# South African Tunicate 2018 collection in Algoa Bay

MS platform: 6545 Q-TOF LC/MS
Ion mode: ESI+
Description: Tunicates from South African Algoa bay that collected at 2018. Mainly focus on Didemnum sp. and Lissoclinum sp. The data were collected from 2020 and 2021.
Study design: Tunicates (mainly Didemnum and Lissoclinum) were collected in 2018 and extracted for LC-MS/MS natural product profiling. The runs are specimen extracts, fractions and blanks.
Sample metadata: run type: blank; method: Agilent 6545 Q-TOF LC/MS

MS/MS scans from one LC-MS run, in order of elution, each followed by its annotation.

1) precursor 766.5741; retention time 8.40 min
strong (>30%): 184.0729 [C5H15NO4P+] 766.5723 [precursor]
medium (5-30%): 185.0759
What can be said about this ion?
Composition C44H81NO7P+; not identified further. Class: Glycerophospholipids.

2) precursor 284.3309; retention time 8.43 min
strong (>30%): 57.0699 [C4H9+] 58.0655 [C3H8N+] 60.0807 [C3H10N+] 106.0634
medium (5-30%): 53.0386 59.0731 67.0549 93.0708 117.0525 117.0706 133.0759 141.0412 196.1235 241.1421
What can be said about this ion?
Composition C19H42N+; not identified further.

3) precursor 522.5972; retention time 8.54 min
strong (>30%): 522.5965 [precursor]
medium (5-30%): 57.0707 [C4H9+] 58.0650 [C3H8N+] 67.0551 71.0862 [C5H11+] 270.3154 [C18H40N+] 283.2596 298.3455 [C20H44N+]
weak (<5%): 59.0492 85.1000 240.2684 [C16H34N+] 268.3004 [C18H38N+] 271.3185 311.2921
Best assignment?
Composition C36H76N+; not identified further. Class: Organonitrogen compounds.

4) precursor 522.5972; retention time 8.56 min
strong (>30%): 522.5967 [precursor]
medium (5-30%): 57.0701 [C4H9+] 58.0648 [C3H8N+] 69.0699 [C5H9+] 71.0854 [C5H11+] 240.2688 [C16H34N+] 270.3148 [C18H40N+] 298.3464 [C20H44N+]
weak (<5%): 58.0728 67.0543 85.1009 [C6H13+] 95.0847 271.3187 299.3499
What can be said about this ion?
Composition C36H76N+; not identified further.

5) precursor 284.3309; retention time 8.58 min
strong (>30%): 57.0698 [C4H9+] 60.0806 [C3H10N+]
medium (5-30%): 51.9412 58.0726 62.0584 69.0456 81.0702 138.1084 158.0958 163.0869 174.1023 187.1229 204.0979 208.0985
Annotation?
Composition C19H42N+; not identified further. Class: Organonitrogen compounds.

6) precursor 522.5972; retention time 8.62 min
strong (>30%): 522.5977 [precursor]
medium (5-30%): 57.0699 [C4H9+] 85.1009 [C6H13+] 270.3156 [C18H40N+] 298.3473 [C20H44N+] 299.3524
weak (<5%): 58.0651 [C3H8N+] 58.0728 67.0527 71.0852 [C5H11+] 84.0433 86.1034 121.1011 268.3000 [C18H38N+]
Which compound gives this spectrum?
Composition C36H76N+; not identified further. Class: Organonitrogen compounds.

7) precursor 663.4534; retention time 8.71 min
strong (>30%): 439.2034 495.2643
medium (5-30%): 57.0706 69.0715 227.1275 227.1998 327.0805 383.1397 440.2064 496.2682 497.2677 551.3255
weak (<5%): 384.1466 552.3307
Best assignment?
Unknown.

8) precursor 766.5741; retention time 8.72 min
strong (>30%): 184.0733 [C5H15NO4P+] 766.5748 [precursor]
weak (<5%): 185.0751
Identity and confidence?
Level 3: PC O-36:5 | C44H80NO7P | [M+H]+. Sum composition; the individual chains are not resolved.

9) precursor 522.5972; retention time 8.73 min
strong (>30%): 522.5971 [precursor]
medium (5-30%): 57.0697 [C4H9+] 58.0657 [C3H8N+] 270.3144 [C18H40N+] 298.3457 [C20H44N+]
weak (<5%): 71.0863 [C5H11+] 83.0862 [C6H11+] 85.1008 [C6H13+] 97.1010 [C7H13+] 197.1286 268.2983 [C18H38N+] 271.3188 299.3495 339.2842
Best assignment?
Composition C36H76N+; not identified further. Class: Organonitrogen compounds.

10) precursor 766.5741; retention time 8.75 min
strong (>30%): 184.0732 [C5H15NO4P+] 766.5726 [precursor]
medium (5-30%): 185.0777
What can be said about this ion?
Lipid: PC O-36:5 (C44H80NO7P, [M+H]+).

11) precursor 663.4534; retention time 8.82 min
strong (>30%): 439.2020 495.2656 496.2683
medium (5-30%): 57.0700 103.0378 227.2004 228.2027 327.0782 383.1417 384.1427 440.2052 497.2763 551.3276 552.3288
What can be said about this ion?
No confident match or formula.

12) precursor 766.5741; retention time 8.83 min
strong (>30%): 184.0729 [C5H15NO4P+] 766.5735 [precursor]
weak (<5%): 185.0765
What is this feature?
ether phosphatidylcholine; PC O-36:5; C44H80NO7P; [M+H]+.

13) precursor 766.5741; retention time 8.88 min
strong (>30%): 184.0728 [C5H15NO4P+] 766.5735 [precursor]
weak (<5%): 185.0756
What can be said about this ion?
[M+H]+ of PC O-36:5, C44H80NO7P (rule-based lipid annotation). Sum composition; the individual chains are not resolved.

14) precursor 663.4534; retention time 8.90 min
strong (>30%): 57.0701 [C4H9+] 327.0774 [C18H16O4P+] 383.1406 [C22H24O4P+]
medium (5-30%): 59.0492 [C3H7O+] 79.0532 [C6H7+] 147.1159 [C11H15+] 251.0460 [C12H12O4P+] 328.0804 384.1421 439.2028 [C26H32O4P+] 440.2031
weak (<5%): 58.0734 252.0481 495.2621
Identity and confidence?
C42H64O4P+; most likely C42H63O4P as [M+H]+. No structure assigned. Class: Organic phosphoric acids and derivatives.
Possible structures for C42H63O4P [M+H]+ (probability): Tris(2,4-di-tert-butylphenyl)phosphate, CC(C)(C)c1ccc(OP(=O)(Oc2ccc(C(C)(C)C)cc2C(C)(C)C)Oc2ccc(C(C)(C)C)cc2C(C)(C)C)c(C(C)(C)C)c1, p=0.46 | tris[2-(2,4,4-trimethylpentan-2-yl)phenyl] phosphate, CC(C)(C)CC(C)(C)c1ccccc1OP(=O)(Oc1ccccc1C(C)(C)CC(C)(C)C)Oc1ccccc1C(C)(C)CC(C)(C)C, p=0.05 | none of these, p=0.49

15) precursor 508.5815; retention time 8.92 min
strong (>30%): 57.0696 [C4H9+] 508.5814 [precursor]
medium (5-30%): 71.0858 [C5H11+] 85.1008 [C6H13+] 256.2984 [C17H38N+] 284.3309 [C19H42N+]
weak (<5%): 59.0501 89.0594 95.0848 136.0381 212.1401 248.1618 257.3011 285.3386
Which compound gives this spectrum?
Composition C35H74N+; not identified further.

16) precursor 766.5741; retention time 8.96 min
strong (>30%): 184.0730 [C5H15NO4P+] 766.5739 [precursor]
medium (5-30%): 185.0767
Annotation?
[M+H]+ of PC O-36:5, C44H80NO7P (rule-based lipid annotation).

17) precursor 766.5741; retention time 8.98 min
strong (>30%): 184.0731 [C5H15NO4P+] 766.5739 [precursor]
weak (<5%): 86.0971 185.0768
Best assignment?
ether phosphatidylcholine; PC O-36:5; C44H80NO7P; [M+H]+. Sum composition; the individual chains are not resolved.

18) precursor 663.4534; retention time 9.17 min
strong (>30%): 59.0493 551.3279 [C34H48O4P+] 552.3312 607.3897 [C38H56O4P+] 608.3926 663.4528 [precursor]
medium (5-30%): 57.0703 117.0909 173.1527 231.1948 439.2026 [C26H32O4P+] 495.2660 [C30H40O4P+] 496.2669 609.3982
Annotation?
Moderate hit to Tris(2,4-di-tert-butylphenyl)phosphate, CC(C)(C)c1cc(C(C)(C)C)ccc1OP(=O)(Oc1ccc(C(C)(C)C)cc1C(C)(C)C)Oc1ccc(C(C)(C)C)cc1C(C)(C)C; C42H63O4P as [M+H]+. The formula is firmer than the structure. Class: Organic acids and derivatives / Organic phosphoric acids and derivatives.

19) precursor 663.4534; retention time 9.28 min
strong (>30%): 57.0702 [C4H9+] 327.0776 [C18H16O4P+] 383.1406 [C22H24O4P+]
medium (5-30%): 58.0731 59.0493 [C3H7O+] 91.0540 [C7H7+] 147.1168 [C11H15+] 251.0462 [C12H12O4P+] 328.0806 384.1447 439.2032 [C26H32O4P+] 440.2048
weak (<5%): 137.0652 495.2643 [C30H40O4P+]
Best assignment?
C42H64O4P+; most likely C42H63O4P as [M+H]+. No structure assigned. Class: Organic phosphoric acids and derivatives.
Possible structures for C42H63O4P [M+H]+ (probability): Tris(2,4-di-tert-butylphenyl)phosphate, CC(C)(C)c1ccc(OP(=O)(Oc2ccc(C(C)(C)C)cc2C(C)(C)C)Oc2ccc(C(C)(C)C)cc2C(C)(C)C)c(C(C)(C)C)c1, p=0.46 | tris[2-(2,4,4-trimethylpentan-2-yl)phenyl] phosphate, CC(C)(C)CC(C)(C)c1ccccc1OP(=O)(Oc1ccccc1C(C)(C)CC(C)(C)C)Oc1ccccc1C(C)(C)CC(C)(C)C, p=0.05 | none of these, p=0.49

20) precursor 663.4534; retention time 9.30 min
strong (>30%): 57.0701 [C4H9+] 327.0784 383.1404 [C22H24O4P+]
medium (5-30%): 58.0738 59.0494 [C3H7O+] 147.1171 [C11H15+] 251.0464 [C12H12O4P+] 328.0818 384.1438 439.2039 [C26H32O4P+] 440.2084
weak (<5%): 91.0552 [C7H7+] 119.0860 148.1191
Which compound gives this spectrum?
C42H64O4P+; most likely C42H63O4P as [M+H]+. No structure assigned. Class: Organic phosphoric acids and derivatives.
Possible structures for C42H63O4P [M+H]+ (probability): Tris(2,4-di-tert-butylphenyl)phosphate, CC(C)(C)c1ccc(OP(=O)(Oc2ccc(C(C)(C)C)cc2C(C)(C)C)Oc2ccc(C(C)(C)C)cc2C(C)(C)C)c(C(C)(C)C)c1, p=0.46 | tris[2-(2,4,4-trimethylpentan-2-yl)phenyl] phosphate, CC(C)(C)CC(C)(C)c1ccccc1OP(=O)(Oc1ccccc1C(C)(C)CC(C)(C)C)Oc1ccccc1C(C)(C)CC(C)(C)C, p=0.05 | none of these, p=0.49

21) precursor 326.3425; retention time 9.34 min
strong (>30%): 57.0700 [C4H9+] 74.0600 [C3H8NO+]
medium (5-30%): 56.0496 [C3H6N+] 58.0661 [C3H8N+] 71.0862 [C5H11+] 74.0964 [C4H12N+]
weak (<5%): 69.0703 71.0747 75.0632 88.0735 109.0984 123.0535 161.0820 210.1348
Identity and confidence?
Composition C21H44NO+; not identified further.

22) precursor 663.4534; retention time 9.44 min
strong (>30%): 495.2647 [C30H40O4P+] 551.3267 [C34H48O4P+] 552.3312 607.3895 [C38H56O4P+] 608.3934 663.4523 [precursor]
medium (5-30%): 59.0493 439.2041 [C26H32O4P+] 496.2665 553.3343 609.3958
weak (<5%): 85.1013 383.1411 [C22H24O4P+] 440.2051
Best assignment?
Level 2: Tris(2,4-di-tert-butylphenyl)phosphate | C42H63O4P | [M+H]+ | CC(C)(C)c1ccc(OP(=O)(Oc2ccc(C(C)(C)C)cc2C(C)(C)C)Oc2ccc(C(C)(C)C)cc2C(C)(C)C)c(C(C)(C)C)c1 A positional isomer or stereoisomer could give the same spectrum.

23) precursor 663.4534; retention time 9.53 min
strong (>30%): 495.2661 [C30H40O4P+] 551.3279 [C34H48O4P+] 607.3902 [C38H56O4P+] 608.3940 663.4529 [precursor]
medium (5-30%): 383.1389 [C22H24O4P+] 439.2019 [C26H32O4P+] 496.2707 552.3309 609.3954
weak (<5%): 57.0691 327.0744 440.2032 553.3373
Best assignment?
Level 2: Tris(2,4-di-tert-butylphenyl)phosphate | C42H63O4P | [M+H]+ | CC(C)(C)c1ccc(OP(=O)(Oc2ccc(C(C)(C)C)cc2C(C)(C)C)Oc2ccc(C(C)(C)C)cc2C(C)(C)C)c(C(C)(C)C)c1. Class: Organic phosphoric acids and derivatives.

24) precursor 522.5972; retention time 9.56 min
strong (>30%): 522.5974 [precursor]
weak (<5%): 57.0692 [C4H9+] 71.0865 [C5H11+] 270.3152 [C18H40N+] 298.3463 [C20H44N+]
Annotation?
Composition C36H76N+; not identified further. Class: Organonitrogen compounds.
Possible structures for C36H76N [M]+ (probability): hexadecyl-dimethyl-octadecylazanium, CCCCCCCCCCCCCCCCCC[N+](C)(C)CCCCCCCCCCCCCCCC, p=0.18 | none of these, p=0.82

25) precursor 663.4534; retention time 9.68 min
strong (>30%): 57.0701 [C4H9+] 327.0777 [C18H16O4P+] 383.1405 [C22H24O4P+]
medium (5-30%): 58.0731 71.0860 [C5H11+] 91.0537 [C7H7+] 147.1174 [C11H15+] 251.0466 [C12H12O4P+] 328.0820 384.1426 439.2020 [C26H32O4P+] 440.2044 495.2656 [C30H40O4P+]
weak (<5%): 252.0496
What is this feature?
C42H64O4P+; most likely C42H63O4P as [M+H]+. No structure assigned. Class: Organic phosphoric acids and derivatives.
Possible structures for C42H63O4P [M+H]+ (probability): Tris(2,4-di-tert-butylphenyl)phosphate, CC(C)(C)c1ccc(OP(=O)(Oc2ccc(C(C)(C)C)cc2C(C)(C)C)Oc2ccc(C(C)(C)C)cc2C(C)(C)C)c(C(C)(C)C)c1, p=0.47 | tris[2-(2,4,4-trimethylpentan-2-yl)phenyl] phosphate, CC(C)(C)CC(C)(C)c1ccccc1OP(=O)(Oc1ccccc1C(C)(C)CC(C)(C)C)Oc1ccccc1C(C)(C)CC(C)(C)C, p=0.05 | none of these, p=0.48

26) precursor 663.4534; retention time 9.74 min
strong (>30%): 495.2653 [C30H40O4P+] 551.3284 [C34H48O4P+] 607.3902 [C38H56O4P+] 608.3934 663.4525 [precursor]
medium (5-30%): 496.2707 552.3313 609.3948 610.3929
weak (<5%): 75.0270 383.1373 439.2035 [C26H32O4P+] 553.3298 554.3397
Best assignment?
[M+H]+ of Tris(2,4-di-tert-butylphenyl)phosphate (C42H63O4P); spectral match. CC(C)(C)c1ccc(OP(=O)(Oc2ccc(C(C)(C)C)cc2C(C)(C)C)Oc2ccc(C(C)(C)C)cc2C(C)(C)C)c(C(C)(C)C)c1 No standard was run, so an isomer is possible.

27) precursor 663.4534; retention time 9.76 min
strong (>30%): 551.3271 [C34H48O4P+] 552.3306 607.3900 [C38H56O4P+] 608.3920 663.4525 [precursor]
medium (5-30%): 495.2641 [C30H40O4P+] 496.2685 553.3314 609.3980
weak (<5%): 268.2365 383.1430 439.2039 [C26H32O4P+] 440.2014 610.4015
Annotation?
Neutral formula C42H63O4P ([M+H]+); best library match Tris(2,4-di-tert-butylphenyl)phosphate, SMILES P(=O)(Oc1ccc(C(C)(C)C)cc1C(C)(C)C)(Oc1ccc(C(C)(C)C)cc1C(C)(C)C)Oc1ccc(C(C)(C)C)cc1C(C)(C)C.

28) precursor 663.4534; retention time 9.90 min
strong (>30%): 495.2647 [C30H40O4P+] 551.3273 [C34H48O4P+] 607.3906 [C38H56O4P+] 608.3927 663.4523 [precursor]
medium (5-30%): 383.1402 [C22H24O4P+] 439.2024 [C26H32O4P+] 496.2690 552.3311 553.3314 609.3976
weak (<5%): 57.0689 73.0640 374.2985
What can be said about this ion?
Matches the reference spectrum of Tris(2,4-di-tert-butylphenyl)phosphate. Formula C42H63O4P, ion [M+H]+, structure CC(C)(C)c1ccc(OP(=O)(Oc2ccc(C(C)(C)C)cc2C(C)(C)C)Oc2ccc(C(C)(C)C)cc2C(C)(C)C)c(C(C)(C)C)c1. Belongs to Organic acids and derivatives > Organic phosphoric acids and derivatives.

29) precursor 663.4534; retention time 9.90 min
strong (>30%): 57.0701 [C4H9+] 327.0776 [C18H16O4P+] 383.1407 [C22H24O4P+]
medium (5-30%): 58.0735 147.1154 251.0464 [C12H12O4P+] 311.2964 328.0809 384.1425 439.2036 [C26H32O4P+] 440.2054 495.2645 [C30H40O4P+]
weak (<5%): 307.1135 329.0828
Best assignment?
C42H64O4P+; most likely C42H63O4P as [M+H]+. No structure assigned. Class: Organic phosphoric acids and derivatives.
Possible structures for C42H63O4P [M+H]+ (probability): Tris(2,4-di-tert-butylphenyl)phosphate, CC(C)(C)c1ccc(OP(=O)(Oc2ccc(C(C)(C)C)cc2C(C)(C)C)Oc2ccc(C(C)(C)C)cc2C(C)(C)C)c(C(C)(C)C)c1, p=0.46 | tris[2-(2,4,4-trimethylpentan-2-yl)phenyl] phosphate, CC(C)(C)CC(C)(C)c1ccccc1OP(=O)(Oc1ccccc1C(C)(C)CC(C)(C)C)Oc1ccccc1C(C)(C)CC(C)(C)C, p=0.05 | none of these, p=0.49

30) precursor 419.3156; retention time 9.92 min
strong (>30%): 57.0701 [C4H9+] 71.0856 [C5H11+] 149.0232 [C8H5O3+]
medium (5-30%): 85.1020 [C6H13+] 121.0276 [C7H5O2+] 150.0258
weak (<5%): 69.0704 79.0541 93.0341 [C6H5O+] 121.0999 151.0266 205.1960
What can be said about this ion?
Level 2: Diisononyl phthalate | C26H42O4 | [M+H]+ | CC(C)CCCCCCOC(=O)c1ccccc1C(=O)OCCCCCCC(C)C Stereochemistry is not determined.

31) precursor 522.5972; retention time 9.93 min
strong (>30%): 522.5972 [precursor]
medium (5-30%): 57.0698 [C4H9+] 85.1006 [C6H13+] 270.3143 [C18H40N+] 298.3459 [C20H44N+]
weak (<5%): 58.0731 71.0849 [C5H11+] 72.0520 81.0709 89.0606 166.1201 212.2363 [C14H30N+] 300.3536 481.5052
What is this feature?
Composition C36H76N+; not identified further. Class: Organonitrogen compounds.

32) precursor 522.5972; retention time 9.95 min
strong (>30%): 522.5961 [precursor]
medium (5-30%): 57.0696 [C4H9+] 71.0849 [C5H11+] 270.3168 [C18H40N+] 271.3176 298.3468 [C20H44N+]
weak (<5%): 55.0533 [C4H7+] 60.0439 69.0706 [C5H9+] 97.1015 [C7H13+] 150.0534 268.2947 272.3222 299.3466
What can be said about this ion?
Composition C36H76N+; not identified further.

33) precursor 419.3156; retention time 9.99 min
strong (>30%): 57.0700 [C4H9+] 149.0229 [C8H5O3+]
medium (5-30%): 71.0853 [C5H11+] 85.1019 [C6H13+] 151.0287
weak (<5%): 80.0479 121.0287 [C7H5O2+] 150.0258 186.0519 238.1581
Annotation?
C26H42O4, seen as [M+H]+. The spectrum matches Diisononyl phthalate, CC(C)CCCCCCOC(=O)c1ccccc1C(=O)OCCCCCCC(C)C (MSI level 2). A positional isomer or stereoisomer could give the same spectrum. (Benzenoids / Benzene and substituted derivatives)
